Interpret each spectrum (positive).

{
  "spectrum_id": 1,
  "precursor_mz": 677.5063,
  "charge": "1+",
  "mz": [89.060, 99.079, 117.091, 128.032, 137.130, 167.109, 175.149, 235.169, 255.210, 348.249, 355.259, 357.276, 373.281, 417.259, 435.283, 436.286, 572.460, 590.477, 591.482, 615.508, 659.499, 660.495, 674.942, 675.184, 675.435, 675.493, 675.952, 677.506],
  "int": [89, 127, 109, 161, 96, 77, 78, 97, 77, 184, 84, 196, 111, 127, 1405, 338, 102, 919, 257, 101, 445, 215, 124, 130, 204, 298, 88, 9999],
  "assignment": ["", "C6H11O+", "C6H13O2+", "C3H7NNaO3+", "", "", "C13H19+", "", "", "", "", "", "C21H38N2NaO2+", "", "C22H40N2NaO5+", "", "", "", "", "C36H68N2NaO4+ (CH2O3 lost)", "C37H68N2NaO6+ (H2O lost)", "", "", "", "", "", "", "precursor"]
}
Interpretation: Ion C37H70N2NaO7+, likely [M+Na]+ of C37H70N2O7; structure open. Class: Carboxylic acids and derivatives. Eluted at 553 s.
Candidates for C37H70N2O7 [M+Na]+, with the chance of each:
- CC(C)CCCCCCCCCCCC(=O)OC(CCCCCCCCCCCC(C)C)CC(=O)NCC(=O)NC(CO)C(=O)O 0.48
- NAGlySer 15:0/17:0, CCCCCCCCCCCCCCC(=O)OC(CCCCCCCC)CCCCCCCC(=O)NCC(=O)NC(CO)C(=O)O 0.07
- CCCC(C)CCCCCCCCCC(CC(=O)NCC(=O)NC(CO)C(=O)O)OC(=O)CCCCCCCCCCCC(C)C 0.05
- none of these 0.40

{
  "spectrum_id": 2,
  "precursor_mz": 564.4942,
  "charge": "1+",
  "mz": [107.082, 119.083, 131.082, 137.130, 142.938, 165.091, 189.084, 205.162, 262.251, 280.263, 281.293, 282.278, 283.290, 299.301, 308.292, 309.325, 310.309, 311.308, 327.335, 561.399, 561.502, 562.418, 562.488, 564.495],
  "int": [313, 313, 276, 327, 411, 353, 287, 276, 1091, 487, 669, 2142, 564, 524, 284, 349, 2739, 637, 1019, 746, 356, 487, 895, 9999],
  "assignment": ["", "", "", "", "", "C10H13O2+", "", "", "", "", "", "C18H36NO+", "", "", "", "", "C20H40NO+", "", "", "", "", "", "", "precursor"]
}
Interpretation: [M+Na]+ of Cer 33:0;O3, C33H67NO4. This ion alone may not settle the call. Eluted at 527 s.

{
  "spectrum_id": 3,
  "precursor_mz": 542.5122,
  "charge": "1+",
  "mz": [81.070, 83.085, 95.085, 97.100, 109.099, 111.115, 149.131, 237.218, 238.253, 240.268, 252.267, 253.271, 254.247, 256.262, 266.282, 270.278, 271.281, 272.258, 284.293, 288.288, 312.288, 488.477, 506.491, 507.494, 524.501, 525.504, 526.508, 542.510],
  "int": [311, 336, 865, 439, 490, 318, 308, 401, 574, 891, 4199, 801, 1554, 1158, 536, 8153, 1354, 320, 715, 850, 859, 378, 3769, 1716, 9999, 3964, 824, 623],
  "assignment": ["", "", "C7H11+", "C7H13+", "", "", "", "C16H29O+", "C16H32N+", "C16H34N+", "C17H34N+", "", "C16H32NO+", "C16H34NO+", "C18H36N+", "C17H36NO+", "", "", "C18H38NO+", "C17H38NO2+", "C19H38NO2+", "", "C33H64NO2+ (2 H2O lost)", "", "C33H66NO3+ (H2O lost)", "", "", "precursor"]
}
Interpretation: Ion C33H68NO4+, likely [M+H]+ of C33H67NO4; structure open. Class: Sphingolipids. Eluted at 525 s.
